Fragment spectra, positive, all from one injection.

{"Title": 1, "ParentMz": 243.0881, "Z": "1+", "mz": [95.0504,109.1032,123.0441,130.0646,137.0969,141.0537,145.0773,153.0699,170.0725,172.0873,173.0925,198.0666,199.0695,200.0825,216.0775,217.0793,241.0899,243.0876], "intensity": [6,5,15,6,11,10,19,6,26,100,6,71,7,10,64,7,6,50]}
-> Formula C12H10N4O2, ion [M+H]+. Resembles lumichrome (c1(C)cc2nc3c(=O)[nH]c(=O)[nH]c3nc2cc1C) but not peak for peak; possibly an isomer. Belongs to Organoheterocyclic compounds / Pteridines and derivatives. RT = 4.0 min.
Annotated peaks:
- 145.0773 = C9H9N2+ loss of C3H2N2O2
- 170.0725 = C10H8N3+ loss of C2H3NO2
- 172.0873 = C10H10N3+ loss of C2HNO2
- 198.0666 = C11H8N3O+ loss of CH3NO
- 200.0825 = C11H10N3O+ loss of HNCO
- 216.0775 = C11H10N3O2+ loss of HCN
- 243.0876 = precursor

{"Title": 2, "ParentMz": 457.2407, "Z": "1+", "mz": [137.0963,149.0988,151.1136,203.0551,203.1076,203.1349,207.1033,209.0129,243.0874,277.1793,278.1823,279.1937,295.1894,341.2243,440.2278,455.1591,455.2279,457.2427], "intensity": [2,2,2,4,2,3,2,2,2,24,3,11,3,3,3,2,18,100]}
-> Ion C21H38NaO9+, likely [M+Na]+ of C21H38O9; structure open. RT = 4.0 min.
Annotated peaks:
- 137.0963 = C9H13O+
- 203.0551 = C8H11O6+
- 203.1076 = C13H15O2+
- 207.1033 = C12H15O3+
- 243.0874 = C11H15O6+
- 277.1793 = C15H26NaO3+
- 279.1937 = C15H28NaO3+
- 295.1894 = C15H28NaO4+
- 457.2427 = precursor

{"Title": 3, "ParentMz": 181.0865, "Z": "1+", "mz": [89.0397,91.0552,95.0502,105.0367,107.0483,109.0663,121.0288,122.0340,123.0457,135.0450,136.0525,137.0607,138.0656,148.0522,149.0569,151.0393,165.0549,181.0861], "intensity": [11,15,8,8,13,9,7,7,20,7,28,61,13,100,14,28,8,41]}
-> Composition C10H13O3+; not identified further. RT = 3.5 min.
Ranked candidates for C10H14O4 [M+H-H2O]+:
- 3,4,5-Trimethoxybenzyl alcohol, COc1cc(CO)cc(OC)c1OC: 0.16
- something else: 0.84
Annotated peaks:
- 89.0397 = C7H5+ loss of C3H8O3
- 91.0552 = C7H7+ loss of C3H6O3
- 95.0502 = C6H7O+ loss of C4H6O2
- 121.0288 = C7H5O2+ loss of C3H8O
- 135.0450 = C8H7O2+ loss of C2H6O
- 136.0525 = C8H8O2+•
- 137.0607 = C8H9O2+ loss of C2H4O
- 148.0522 = C9H8O2+•
- 151.0393 = C8H7O3+ loss of C2H6
- 165.0549 = C9H9O3+ loss of CH4
- 181.0861 = precursor

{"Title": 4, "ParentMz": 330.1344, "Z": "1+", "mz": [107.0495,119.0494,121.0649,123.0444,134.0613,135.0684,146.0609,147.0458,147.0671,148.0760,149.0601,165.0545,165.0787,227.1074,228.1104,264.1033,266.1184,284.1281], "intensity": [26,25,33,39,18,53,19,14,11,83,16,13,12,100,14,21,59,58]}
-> Ion C18H20NO5+, likely [M+H]+ of C18H19NO5; structure open. RT = 3.3 min.
Annotated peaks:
- 107.0495 = C7H7O+
- 119.0494 = C8H7O+
- 121.0649 = C8H9O+
- 123.0444 = C7H7O2+
- 134.0613 = C8H8NO+
- 135.0684 = C8H9NO+•
- 146.0609 = C9H8NO+
- 148.0760 = C9H10NO+
- 149.0601 = C9H9O2+
- 165.0545 = C9H9O3+
- 165.0787 = C9H11NO2+•
- 227.1074 = C15H15O2+
- 264.1033 = C17H14NO2+ loss of CH6O3
- 266.1184 = C17H16NO2+ loss of CH2O2 + H2O

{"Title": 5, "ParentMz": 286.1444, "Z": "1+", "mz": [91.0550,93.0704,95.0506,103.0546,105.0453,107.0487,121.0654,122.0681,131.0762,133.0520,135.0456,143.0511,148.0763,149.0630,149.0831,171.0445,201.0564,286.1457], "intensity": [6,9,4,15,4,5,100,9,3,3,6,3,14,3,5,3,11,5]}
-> Ion C17H20NO3+, likely [M+H]+ of C17H19NO3; structure open. RT = 3.7 min.
Ranked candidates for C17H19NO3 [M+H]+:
- 3-(4-hydroxyphenyl)-N-[2-(4-hydroxyphenyl)ethyl]propanamide, O=C(CCc1ccc(O)cc1)NCCc1ccc(O)cc1: 0.15
- something else: 0.85
Annotated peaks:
- 91.0550 = C7H7+
- 93.0704 = C7H9+
- 103.0546 = C8H7+
- 107.0487 = C7H7O+
- 121.0654 = C8H9O+
- 135.0456 = C8H7O2+
- 148.0763 = C9H10NO+
- 201.0564 = C12H9O3+ loss of C5H11N
- 286.1457 = precursor

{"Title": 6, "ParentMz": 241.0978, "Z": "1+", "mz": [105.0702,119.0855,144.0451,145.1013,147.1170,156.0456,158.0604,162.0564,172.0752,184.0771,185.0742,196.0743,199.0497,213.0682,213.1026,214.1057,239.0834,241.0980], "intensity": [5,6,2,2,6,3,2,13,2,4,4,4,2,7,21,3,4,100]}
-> Ion C14H13N2O2+, likely [M+H]+ of C14H12N2O2; structure open. RT = 3.7 min.
Annotated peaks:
- 105.0702 = C8H9+
- 144.0451 = C9H6NO+ loss of C5H7NO
- 145.1013 = C11H13+ loss of C3N2O2
- 156.0456 = C10H6NO+ loss of C4H7NO
- 158.0604 = C10H8NO+ loss of C4H5NO
- 162.0564 = C9H8NO2+ loss of C5H5N
- 184.0771 = C12H10NO+ loss of C2H3NO
- 213.1026 = C13H13N2O+ loss of CO
- 241.0980 = precursor

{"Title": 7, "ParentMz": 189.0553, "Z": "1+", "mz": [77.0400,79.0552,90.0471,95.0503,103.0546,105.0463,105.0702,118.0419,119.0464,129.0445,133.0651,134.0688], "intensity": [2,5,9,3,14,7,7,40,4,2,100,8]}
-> Composition C11H9O3+; not identified further. RT = 4.0 min.
Annotated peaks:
- 103.0546 = C8H7+ loss of C3H2O3
- 105.0702 = C8H9+ loss of C3O3
- 118.0419 = C8H6O+•
- 133.0651 = C9H9O+ loss of C2O2

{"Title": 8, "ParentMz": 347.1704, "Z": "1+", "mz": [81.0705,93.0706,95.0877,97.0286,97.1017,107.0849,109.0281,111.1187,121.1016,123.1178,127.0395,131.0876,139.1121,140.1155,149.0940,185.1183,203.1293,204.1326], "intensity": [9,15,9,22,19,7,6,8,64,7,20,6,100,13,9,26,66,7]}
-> Composition C16H27O8+; not identified further. RT = 4.1 min.
Annotated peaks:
- 81.0705 = C6H9+
- 93.0706 = C7H9+
- 97.0286 = C5H5O2+
- 97.1017 = C7H13+
- 109.0281 = C6H5O2+
- 121.1016 = C9H13+
- 123.1178 = C9H15+
- 127.0395 = C6H7O3+
- 139.1121 = C9H15O+
- 185.1183 = C10H17O3+
- 203.1293 = C10H19O4+

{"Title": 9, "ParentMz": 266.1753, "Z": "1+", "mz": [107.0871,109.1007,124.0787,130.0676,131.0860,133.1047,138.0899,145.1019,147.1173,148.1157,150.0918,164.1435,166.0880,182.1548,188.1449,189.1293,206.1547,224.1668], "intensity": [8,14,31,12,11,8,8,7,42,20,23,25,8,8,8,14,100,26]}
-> Composition C15H24NO3+; not identified further. RT = 3.7 min.
Annotated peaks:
- 109.1007 = C8H13+
- 131.0860 = C10H11+
- 145.1019 = C11H13+
- 147.1173 = C11H15+
- 150.0918 = C9H12NO+
- 164.1435 = C11H18N+
- 182.1548 = C11H20NO+ loss of C4H4O2
- 188.1449 = C13H18N+ loss of C2H6O3
- 206.1547 = C13H20NO+ loss of C2H4O2

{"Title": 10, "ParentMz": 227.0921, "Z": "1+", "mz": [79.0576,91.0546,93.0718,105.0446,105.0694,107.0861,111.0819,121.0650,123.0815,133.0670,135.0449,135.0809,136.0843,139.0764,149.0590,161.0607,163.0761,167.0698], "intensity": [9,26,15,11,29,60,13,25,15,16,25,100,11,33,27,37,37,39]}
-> Composition C11H15O5+; not identified further. RT = 3.5 min.
Annotated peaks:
- 91.0546 = C7H7+
- 105.0694 = C8H9+
- 107.0861 = C8H11+
- 111.0819 = C7H11O+
- 121.0650 = C8H9O+
- 123.0815 = C8H11O+
- 135.0449 = C8H7O2+ loss of C3H8O3
- 135.0809 = C9H11O+ loss of C2H4O4
- 139.0764 = C8H11O2+ loss of C3H4O3
- 161.0607 = C10H9O2+ loss of CH6O3
- 163.0761 = C10H11O2+ loss of CH2O2 + H2O

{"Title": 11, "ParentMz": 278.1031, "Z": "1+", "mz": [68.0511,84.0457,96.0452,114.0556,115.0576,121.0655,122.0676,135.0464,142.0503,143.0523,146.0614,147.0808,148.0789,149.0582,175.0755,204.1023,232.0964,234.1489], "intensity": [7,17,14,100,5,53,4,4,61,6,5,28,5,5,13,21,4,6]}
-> Ion C14H16NO5+, likely [M+H]+ of C14H15NO5; structure open. RT = 3.8 min.
Ranked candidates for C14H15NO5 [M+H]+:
- COc1ccc(C(=O)CN2C(=O)CCC2C(=O)O)cc1 (in silico): 0.13
- something else: 0.87
Annotated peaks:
- 84.0457 = C4H6NO+
- 96.0452 = C5H6NO+
- 114.0556 = C5H8NO2+
- 121.0655 = C8H9O+
- 142.0503 = C6H8NO3+
- 146.0614 = C9H8NO+
- 147.0808 = C10H11O+
- 175.0755 = C11H11O2+
- 204.1023 = C12H14NO2+ loss of C2H2O3

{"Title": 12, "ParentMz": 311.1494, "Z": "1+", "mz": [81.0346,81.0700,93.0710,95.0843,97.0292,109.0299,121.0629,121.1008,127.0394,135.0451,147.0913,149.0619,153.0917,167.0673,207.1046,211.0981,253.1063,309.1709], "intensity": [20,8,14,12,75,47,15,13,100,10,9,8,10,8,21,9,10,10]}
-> Composition C16H23O6+; not identified further. RT = 4.2 min.
Ranked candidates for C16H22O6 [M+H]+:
- COC1OC2COC(c3ccccc3)OC2C(OC)C1OC: 0.10
- something else: 0.90
Annotated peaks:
- 81.0346 = C5H5O+
- 81.0700 = C6H9+
- 93.0710 = C7H9+
- 97.0292 = C5H5O2+
- 121.1008 = C9H13+
- 127.0394 = C6H7O3+
- 135.0451 = C8H7O2+
- 153.0917 = C9H13O2+
- 211.0981 = C11H15O4+

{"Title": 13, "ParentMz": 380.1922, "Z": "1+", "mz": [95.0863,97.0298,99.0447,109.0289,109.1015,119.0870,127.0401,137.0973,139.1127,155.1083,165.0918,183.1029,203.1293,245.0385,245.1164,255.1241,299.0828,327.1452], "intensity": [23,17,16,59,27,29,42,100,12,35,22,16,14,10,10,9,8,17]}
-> Ion C16H30NO9+, likely [M+NH4]+ of C16H26O9; structure open. Class: Saccharolipids. RT = 3.9 min.
Annotated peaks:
- 95.0863 = C7H11+
- 97.0298 = C5H5O2+
- 99.0447 = C5H7O2+
- 109.0289 = C6H5O2+
- 109.1015 = C8H13+
- 119.0870 = C9H11+
- 127.0401 = C6H7O3+
- 137.0973 = C9H13O+
- 139.1127 = C9H15O+
- 155.1083 = C9H15O2+
- 165.0918 = C10H13O2+
- 183.1029 = C10H15O3+
- 203.1293 = C10H19O4+
- 255.1241 = C13H19O5+
- 327.1452 = C16H23O7+ loss of 2 H2O + NH3

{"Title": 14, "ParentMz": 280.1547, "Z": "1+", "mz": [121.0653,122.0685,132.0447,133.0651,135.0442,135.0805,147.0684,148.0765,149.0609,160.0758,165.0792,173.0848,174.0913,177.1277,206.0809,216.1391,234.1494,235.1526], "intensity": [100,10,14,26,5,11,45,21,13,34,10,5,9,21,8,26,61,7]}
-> Composition C15H22NO4+; not identified further. RT = 3.7 min.
Annotated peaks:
- 121.0653 = C8H9O+
- 132.0447 = C8H6NO+
- 133.0651 = C9H9O+
- 135.0442 = C8H7O2+
- 135.0805 = C9H11O+
- 147.0684 = C9H9NO+•
- 148.0765 = C9H10NO+
- 149.0609 = C9H9O2+
- 160.0758 = C10H10NO+
- 165.0792 = C9H11NO2+•
- 174.0913 = C11H12NO+
- 177.1277 = C12H17O+
- 216.1391 = C14H18NO+ loss of CH2O2 + H2O
- 234.1494 = C14H20NO2+ loss of CH2O2

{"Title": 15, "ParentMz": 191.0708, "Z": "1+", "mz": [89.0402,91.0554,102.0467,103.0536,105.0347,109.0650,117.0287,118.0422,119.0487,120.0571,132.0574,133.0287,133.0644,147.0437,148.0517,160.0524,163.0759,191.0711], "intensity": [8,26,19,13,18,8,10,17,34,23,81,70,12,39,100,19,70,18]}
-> Composition C11H11O3+; not identified further. RT = 4.3 min.
Annotated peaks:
- 91.0554 = C7H7+
- 102.0467 = C8H6+•
- 105.0347 = C7H5O+ loss of C4H6O2
- 109.0650 = C7H9O+ loss of C4H2O2
- 118.0422 = C8H6O+•
- 119.0487 = C8H7O+ loss of C3H4O2
- 120.0571 = C8H8O+•
- 132.0574 = C9H8O+•
- 133.0287 = C8H5O2+ loss of C3H6O
- 133.0644 = C9H9O+ loss of C2H2O2
- 147.0437 = C9H7O2+ loss of C2H4O
- 148.0517 = C9H8O2+•
- 160.0524 = C10H8O2+•
- 163.0759 = C10H11O2+ loss of CO
- 191.0711 = precursor

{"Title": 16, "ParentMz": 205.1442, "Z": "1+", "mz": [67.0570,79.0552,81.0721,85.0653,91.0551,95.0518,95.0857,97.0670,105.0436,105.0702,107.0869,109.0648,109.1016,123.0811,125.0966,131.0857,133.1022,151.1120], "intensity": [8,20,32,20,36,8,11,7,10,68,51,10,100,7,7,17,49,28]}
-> Ion C10H21O4+, likely [M+H]+ of C10H20O4; structure open. RT = 3.6 min.
Annotated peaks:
- 79.0552 = C6H7+
- 85.0653 = C5H9O+
- 91.0551 = C7H7+
- 95.0857 = C7H11+
- 105.0702 = C8H9+
- 107.0869 = C8H11+ loss of C2H10O4
- 109.0648 = C7H9O+ loss of C3H12O3
- 109.1016 = C8H13+ loss of C2H8O4
- 123.0811 = C8H11O+ loss of C2H10O3
- 125.0966 = C8H13O+ loss of C2H8O3
- 133.1022 = C10H13+ loss of H8O4
- 151.1120 = C10H15O+ loss of 3 H2O

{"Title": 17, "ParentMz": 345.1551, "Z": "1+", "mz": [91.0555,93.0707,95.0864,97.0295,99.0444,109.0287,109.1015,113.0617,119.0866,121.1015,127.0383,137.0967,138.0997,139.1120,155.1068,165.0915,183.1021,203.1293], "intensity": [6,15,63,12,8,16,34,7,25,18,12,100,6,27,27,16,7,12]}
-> Composition C16H25O8+; not identified further. RT = 3.9 min.
Annotated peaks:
- 91.0555 = C7H7+
- 93.0707 = C7H9+
- 95.0864 = C7H11+
- 97.0295 = C5H5O2+
- 99.0444 = C5H7O2+
- 109.0287 = C6H5O2+
- 109.1015 = C8H13+
- 119.0866 = C9H11+
- 121.1015 = C9H13+
- 137.0967 = C9H13O+
- 139.1120 = C9H15O+
- 155.1068 = C9H15O2+
- 165.0915 = C10H13O2+
- 183.1021 = C10H15O3+
- 203.1293 = C10H19O4+

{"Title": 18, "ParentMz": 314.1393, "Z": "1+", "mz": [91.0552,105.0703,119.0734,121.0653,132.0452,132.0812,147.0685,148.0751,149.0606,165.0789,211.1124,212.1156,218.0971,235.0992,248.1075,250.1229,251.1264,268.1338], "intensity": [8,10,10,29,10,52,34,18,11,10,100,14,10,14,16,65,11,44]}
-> Ion C18H20NO4+, likely [M+H]+ of C18H19NO4; structure open. RT = 4.0 min.
Annotated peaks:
- 91.0552 = C7H7+
- 105.0703 = C8H9+
- 119.0734 = C8H9N+•
- 121.0653 = C8H9O+
- 132.0452 = C8H6NO+
- 132.0812 = C9H10N+
- 147.0685 = C9H9NO+•
- 149.0606 = C9H9O2+
- 165.0789 = C9H11NO2+•
- 211.1124 = C15H15O+
- 218.0971 = C16H12N+ loss of C2H8O4
- 235.0992 = C16H13NO+•
- 248.1075 = C17H14NO+ loss of CH6O3
- 250.1229 = C17H16NO+ loss of CH2O2 + H2O
- 268.1338 = C17H18NO2+ loss of CH2O2

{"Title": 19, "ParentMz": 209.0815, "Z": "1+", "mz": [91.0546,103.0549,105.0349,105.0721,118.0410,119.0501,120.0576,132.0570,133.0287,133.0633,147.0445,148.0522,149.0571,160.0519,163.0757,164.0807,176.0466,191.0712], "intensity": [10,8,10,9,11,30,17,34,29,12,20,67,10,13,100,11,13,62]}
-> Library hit: 3,4-Dimethoxycinnamic acid; C11H12O4; [M+H]+; COc1ccc(C=CC(=O)O)cc1OC. RT = 4.3 min.
Annotated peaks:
- 91.0546 = C7H7+ benzyl/tropylium
- 103.0549 = C8H7+
- 105.0349 = C7H5O+
- 118.0410 = C8H6O+•
- 119.0501 = C8H7O+ loss of C3H6O3
- 120.0576 = C8H8O+•
- 132.0570 = C9H8O+•
- 133.0287 = C8H5O2+ loss of C3H8O2
- 147.0445 = C9H7O2+ coumaroyl acylium
- 148.0522 = C9H8O2+•
- 160.0519 = C10H8O2+•
- 163.0757 = C10H11O2+ loss of CH2O2
- 176.0466 = C10H8O3+•
- 191.0712 = C11H11O3+ loss of H2O

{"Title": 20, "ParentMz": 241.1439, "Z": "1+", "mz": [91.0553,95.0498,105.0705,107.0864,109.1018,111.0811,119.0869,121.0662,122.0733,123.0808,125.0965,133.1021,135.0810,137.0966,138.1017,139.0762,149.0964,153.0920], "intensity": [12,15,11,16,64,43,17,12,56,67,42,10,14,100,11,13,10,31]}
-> Ion C13H21O4+, likely [M+H]+ of C13H20O4; structure open. RT = 3.2 min.
Annotated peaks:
- 91.0553 = C7H7+
- 95.0498 = C6H7O+
- 105.0705 = C8H9+
- 107.0864 = C8H11+
- 109.1018 = C8H13+
- 111.0811 = C7H11O+
- 119.0869 = C9H11+
- 121.0662 = C8H9O+
- 122.0733 = C8H10O+•
- 123.0808 = C8H11O+
- 125.0965 = C8H13O+
- 133.1021 = C10H13+
- 135.0810 = C9H11O+
- 137.0966 = C9H13O+
- 139.0762 = C8H11O2+
- 149.0964 = C10H13O+ loss of C3H8O3
- 153.0920 = C9H13O2+ loss of C4H8O2

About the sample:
Source given for the study: food metagenome
Instrument: maXis
Preparation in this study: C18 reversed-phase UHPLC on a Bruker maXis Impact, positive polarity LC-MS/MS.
Sample: material: corsican honey; method: maXis Impact C18 RP-UHPLC positive mode; setting: food
Data set: GFOP CMI workshop test data
Keywords: CMI workshop
Accession: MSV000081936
